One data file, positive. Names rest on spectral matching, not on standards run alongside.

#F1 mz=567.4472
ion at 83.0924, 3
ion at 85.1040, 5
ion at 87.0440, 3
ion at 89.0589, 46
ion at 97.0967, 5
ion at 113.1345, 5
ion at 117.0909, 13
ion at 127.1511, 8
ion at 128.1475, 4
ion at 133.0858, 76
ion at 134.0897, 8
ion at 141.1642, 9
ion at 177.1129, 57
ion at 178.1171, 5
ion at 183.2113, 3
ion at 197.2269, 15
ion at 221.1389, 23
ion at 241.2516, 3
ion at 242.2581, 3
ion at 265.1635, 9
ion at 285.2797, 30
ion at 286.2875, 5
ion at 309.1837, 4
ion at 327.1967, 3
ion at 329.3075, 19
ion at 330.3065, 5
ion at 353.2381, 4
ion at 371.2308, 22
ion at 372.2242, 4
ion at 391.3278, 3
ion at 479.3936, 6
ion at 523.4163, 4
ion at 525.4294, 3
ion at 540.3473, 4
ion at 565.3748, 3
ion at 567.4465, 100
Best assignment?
Ion C30H63O9+, likely [M+H]+ of C30H62O9; structure open. Likely class: Organooxygen compounds. RT 7.1 min.
Fragment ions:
  567.4465 precursor
  479.3936 C26H55O7+ loss of C4H8O2
  265.1635 C12H25O6+
  241.2516 C16H33O+
  221.1389 C10H21O5+
  197.2269 C14H29+
  183.2113 C13H27+
  141.1642 C10H21+
  133.0858 C6H13O3+
  117.0909 C6H13O2+
  89.0589 C4H9O2+
  87.0440 C4H7O2+
Possible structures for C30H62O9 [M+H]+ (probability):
  CCCCCCCCCCCCCCOCCOCCOCCOCCOCCOCCOCCOCCO (0.49)
  not listed (0.51)

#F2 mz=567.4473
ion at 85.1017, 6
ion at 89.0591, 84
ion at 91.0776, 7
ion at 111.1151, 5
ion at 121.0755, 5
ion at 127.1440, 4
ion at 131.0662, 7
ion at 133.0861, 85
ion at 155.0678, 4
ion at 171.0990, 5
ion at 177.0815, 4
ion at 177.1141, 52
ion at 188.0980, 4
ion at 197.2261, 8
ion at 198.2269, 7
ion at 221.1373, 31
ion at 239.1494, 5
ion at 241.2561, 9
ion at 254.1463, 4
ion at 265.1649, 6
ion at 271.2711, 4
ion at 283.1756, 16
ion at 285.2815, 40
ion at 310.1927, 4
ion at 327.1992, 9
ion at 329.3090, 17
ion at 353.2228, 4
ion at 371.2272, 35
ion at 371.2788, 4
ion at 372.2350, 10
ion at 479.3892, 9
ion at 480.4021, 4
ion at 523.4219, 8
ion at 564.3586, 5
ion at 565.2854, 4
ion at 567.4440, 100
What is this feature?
Ion C30H63O9+, likely [M+H]+ of C30H62O9; structure open. Likely class: Organooxygen compounds. RT 7.1 min.
Fragment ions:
  567.4440 precursor
  523.4219 C28H59O8+ loss of C2H4O
  371.2272 C16H35O9+ loss of C14H28
  327.1992 C14H31O8+
  283.1756 C12H27O7+
  265.1649 C12H25O6+
  239.1494 C10H23O6+
  221.1373 C10H21O5+
  197.2261 C14H29+
  133.0861 C6H13O3+
  89.0591 C4H9O2+
  85.1017 C6H13+
Possible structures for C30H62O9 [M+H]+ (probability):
  CCCCCCCCCCCCCCOCCOCCOCCOCCOCCOCCOCCOCCO (0.49)
  not listed (0.51)

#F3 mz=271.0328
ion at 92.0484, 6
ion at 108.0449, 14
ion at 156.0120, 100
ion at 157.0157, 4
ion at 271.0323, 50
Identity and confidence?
C9H10N4O2S2, seen as [M+H]+. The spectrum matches sulfamethizole, c1(S(=O)(=O)Nc2nnc(C)s2)ccc(N)cc1 (MSI level 2). Isomers are not excluded. Class: Benzenoids / Benzene and substituted derivatives. RT 2.1 min.
Fragment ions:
  271.0323 precursor
  156.0120 C6H6NO2S+ (*S(=O)(=O)c1ccc(N)cc1)
  108.0449 C6H6NO+ loss of C3H5N3OS2
  92.0484 C6H6N+ (*c1ccc(N)cc1)

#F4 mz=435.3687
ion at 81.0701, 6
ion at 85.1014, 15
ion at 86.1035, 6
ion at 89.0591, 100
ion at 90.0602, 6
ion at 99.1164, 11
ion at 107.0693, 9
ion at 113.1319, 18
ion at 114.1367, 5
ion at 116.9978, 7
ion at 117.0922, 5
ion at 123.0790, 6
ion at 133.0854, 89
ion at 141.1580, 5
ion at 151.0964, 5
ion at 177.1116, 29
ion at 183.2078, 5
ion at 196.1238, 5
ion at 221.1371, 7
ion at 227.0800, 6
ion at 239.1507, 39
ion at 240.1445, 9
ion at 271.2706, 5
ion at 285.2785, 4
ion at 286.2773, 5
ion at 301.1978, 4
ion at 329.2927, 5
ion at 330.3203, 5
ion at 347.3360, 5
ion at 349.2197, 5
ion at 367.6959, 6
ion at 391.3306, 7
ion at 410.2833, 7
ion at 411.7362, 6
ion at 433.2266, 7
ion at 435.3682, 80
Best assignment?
Ion C24H51O6+, likely [M+H]+ of C24H50O6; structure open. Likely class: Organooxygen compounds. RT 7.1 min.
Fragment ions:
  435.3682 precursor
  285.2785 C18H37O2+ loss of C6H14O4
  151.0964 C6H15O4+
  113.1319 C8H17+
  107.0693 C4H11O3+
  99.1164 C7H15+
  85.1014 C6H13+
  81.0701 C6H9+
Possible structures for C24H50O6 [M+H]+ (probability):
  CCCCCCCCCCCCCCOCCOCCOCCOCCOCCO (0.47)
  not listed (0.53)

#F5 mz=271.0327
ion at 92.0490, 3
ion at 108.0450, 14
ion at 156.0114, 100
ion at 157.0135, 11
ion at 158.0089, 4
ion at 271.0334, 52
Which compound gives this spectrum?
[M+H]+, C9H10N4O2S2, O=S(=O)(Nc1nnc(C)s1)c1ccc(N)cc1, sulfamethizole [level 2]. Compound class: Benzene and substituted derivatives. RT 2.1 min.
Fragment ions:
  271.0334 precursor
  158.0089 C6H8NS2+ loss of C3H3N3O2
  156.0114 C6H6NO2S+ (*S(=O)(=O)c1ccc(N)cc1)
  108.0450 C6H6NO+ loss of C3H5N3OS2
  92.0490 C6H6N+ (*c1ccc(N)cc1)

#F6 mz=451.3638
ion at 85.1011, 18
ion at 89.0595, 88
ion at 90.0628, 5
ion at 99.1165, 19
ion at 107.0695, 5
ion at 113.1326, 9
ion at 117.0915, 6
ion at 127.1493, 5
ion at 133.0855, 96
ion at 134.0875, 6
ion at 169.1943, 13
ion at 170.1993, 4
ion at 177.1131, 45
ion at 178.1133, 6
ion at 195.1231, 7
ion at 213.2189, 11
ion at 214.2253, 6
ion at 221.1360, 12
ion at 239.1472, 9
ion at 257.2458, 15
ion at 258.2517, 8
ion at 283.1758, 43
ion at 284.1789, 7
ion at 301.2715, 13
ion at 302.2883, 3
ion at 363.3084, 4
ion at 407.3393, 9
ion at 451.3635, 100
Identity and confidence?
Ion C24H51O7+, likely [M+H]+ of C24H50O7; structure open. Likely class: Organooxygen compounds. RT 6.4 min.
Fragment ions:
  451.3635 precursor
  283.1758 C12H27O7+ loss of C12H24
  257.2458 C16H33O2+ loss of C8H18O5
  195.1231 C8H19O5+
  169.1943 C12H25+
  117.0915 C6H13O2+
  113.1326 C8H17+
  107.0695 C4H11O3+
  99.1165 C7H15+
  85.1011 C6H13+
Possible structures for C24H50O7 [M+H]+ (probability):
  Hexaethylene glycol monododecyl ether, CCCCCCCCCCCCOCCOCCOCCOCCOCCOCCO (0.46)
  not listed (0.54)

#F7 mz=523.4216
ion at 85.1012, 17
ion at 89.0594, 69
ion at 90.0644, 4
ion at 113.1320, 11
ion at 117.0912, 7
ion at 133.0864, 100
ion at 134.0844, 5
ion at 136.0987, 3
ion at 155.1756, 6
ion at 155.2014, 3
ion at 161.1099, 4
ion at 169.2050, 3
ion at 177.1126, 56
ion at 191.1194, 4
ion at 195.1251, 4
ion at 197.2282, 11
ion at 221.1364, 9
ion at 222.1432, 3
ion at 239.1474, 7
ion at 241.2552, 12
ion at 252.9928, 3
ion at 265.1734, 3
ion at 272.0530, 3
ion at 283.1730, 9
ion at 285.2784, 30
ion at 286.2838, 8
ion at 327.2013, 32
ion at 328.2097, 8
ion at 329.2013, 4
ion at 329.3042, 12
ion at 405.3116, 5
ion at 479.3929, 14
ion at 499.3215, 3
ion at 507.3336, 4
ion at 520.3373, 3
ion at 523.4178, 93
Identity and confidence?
Ion C28H59O8+, likely [M+H]+ of C28H58O8; structure open. Likely class: Organooxygen compounds. RT 7.1 min.
Fragment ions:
  523.4178 precursor
  479.3929 C26H55O7+ loss of C2H4O
  329.3042 C20H41O3+ loss of C8H18O5
  327.2013 C14H31O8+ loss of C14H28
  285.2784 C18H37O2+
  239.1474 C10H23O6+
  117.0912 C6H13O2+
  113.1320 C8H17+
  85.1012 C6H13+
Possible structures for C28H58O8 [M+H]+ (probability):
  CCCCCCCCCCCCCCOCCOCCOCCOCCOCCOCCOCCO (0.45)
  not listed (0.55)

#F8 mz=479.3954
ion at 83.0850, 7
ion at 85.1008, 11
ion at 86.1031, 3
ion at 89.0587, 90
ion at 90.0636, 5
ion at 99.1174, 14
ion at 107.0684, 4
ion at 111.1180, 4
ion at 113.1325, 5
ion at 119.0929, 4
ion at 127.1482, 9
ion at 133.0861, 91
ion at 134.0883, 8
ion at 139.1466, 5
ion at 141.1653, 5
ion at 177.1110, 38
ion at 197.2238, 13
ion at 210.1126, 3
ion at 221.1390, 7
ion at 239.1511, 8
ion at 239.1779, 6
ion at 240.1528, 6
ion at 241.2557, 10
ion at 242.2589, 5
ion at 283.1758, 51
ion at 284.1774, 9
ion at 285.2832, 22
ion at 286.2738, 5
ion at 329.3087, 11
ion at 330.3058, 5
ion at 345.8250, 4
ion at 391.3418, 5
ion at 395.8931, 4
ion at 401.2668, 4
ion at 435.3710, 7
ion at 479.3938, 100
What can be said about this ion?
Ion C26H55O7+, likely [M+H]+ of C26H54O7; structure open. Likely class: Organooxygen compounds. RT 7.1 min.
Fragment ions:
  479.3938 precursor
  391.3418 C22H47O5+ loss of C4H8O2
  283.1758 C12H27O7+ loss of C14H28
  239.1779 C18H23+
  127.1482 C9H19+
  113.1325 C8H17+
  99.1174 C7H15+
  85.1008 C6H13+
  83.0850 C6H11+
Possible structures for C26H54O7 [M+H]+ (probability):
  3,6,9,12,15,18-Hexaoxadotriacontan-1-ol, CCCCCCCCCCCCCCOCCOCCOCCOCCOCCOCCO (0.47)
  not listed (0.53)

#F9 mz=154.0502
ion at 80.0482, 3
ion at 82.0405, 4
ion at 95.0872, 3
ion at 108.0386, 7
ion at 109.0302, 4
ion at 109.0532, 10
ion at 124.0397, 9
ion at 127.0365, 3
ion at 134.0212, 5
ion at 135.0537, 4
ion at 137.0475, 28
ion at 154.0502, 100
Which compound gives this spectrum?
Ion C7H8NO3+, likely [M+H]+ of C7H7NO3; structure open. RT 3.3 min.
Fragment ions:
  154.0502 precursor
  137.0475 C7H7NO2+•
  124.0397 C6H6NO2+ loss of CH2O
Possible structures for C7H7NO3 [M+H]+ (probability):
  4-Nitroanisole, COc1ccc([N+](=O)[O-])cc1 (0.28)
  not listed (0.72)

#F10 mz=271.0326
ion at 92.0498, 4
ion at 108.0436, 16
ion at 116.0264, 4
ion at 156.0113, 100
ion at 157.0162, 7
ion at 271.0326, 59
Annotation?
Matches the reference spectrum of sulfamethizole. Formula C9H10N4O2S2, ion [M+H]+, structure Cc1nnc(NS(=O)(=O)c2ccc(N)cc2)s1. Compound class: Benzenoids > Benzene and substituted derivatives. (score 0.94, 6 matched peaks). RT 2.1 min.
Fragment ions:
  271.0326 precursor
  156.0113 C6H6NO2S+ (*S(=O)(=O)c1ccc(N)cc1)
  108.0436 C6H6NO+ loss of C3H5N3OS2
  92.0498 C6H6N+ (*c1ccc(N)cc1)

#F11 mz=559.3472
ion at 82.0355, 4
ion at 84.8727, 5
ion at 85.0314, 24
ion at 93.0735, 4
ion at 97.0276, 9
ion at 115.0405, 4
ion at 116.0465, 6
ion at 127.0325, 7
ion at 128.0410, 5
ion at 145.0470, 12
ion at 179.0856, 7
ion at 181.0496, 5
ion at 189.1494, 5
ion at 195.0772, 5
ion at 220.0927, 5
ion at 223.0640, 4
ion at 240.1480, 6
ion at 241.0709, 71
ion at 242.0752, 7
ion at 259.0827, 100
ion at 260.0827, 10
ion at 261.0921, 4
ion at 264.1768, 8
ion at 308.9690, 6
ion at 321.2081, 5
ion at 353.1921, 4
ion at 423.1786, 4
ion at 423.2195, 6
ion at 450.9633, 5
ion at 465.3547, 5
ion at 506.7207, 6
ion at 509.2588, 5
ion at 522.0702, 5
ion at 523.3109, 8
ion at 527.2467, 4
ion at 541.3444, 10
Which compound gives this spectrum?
Not annotated. RT 5.8 min.
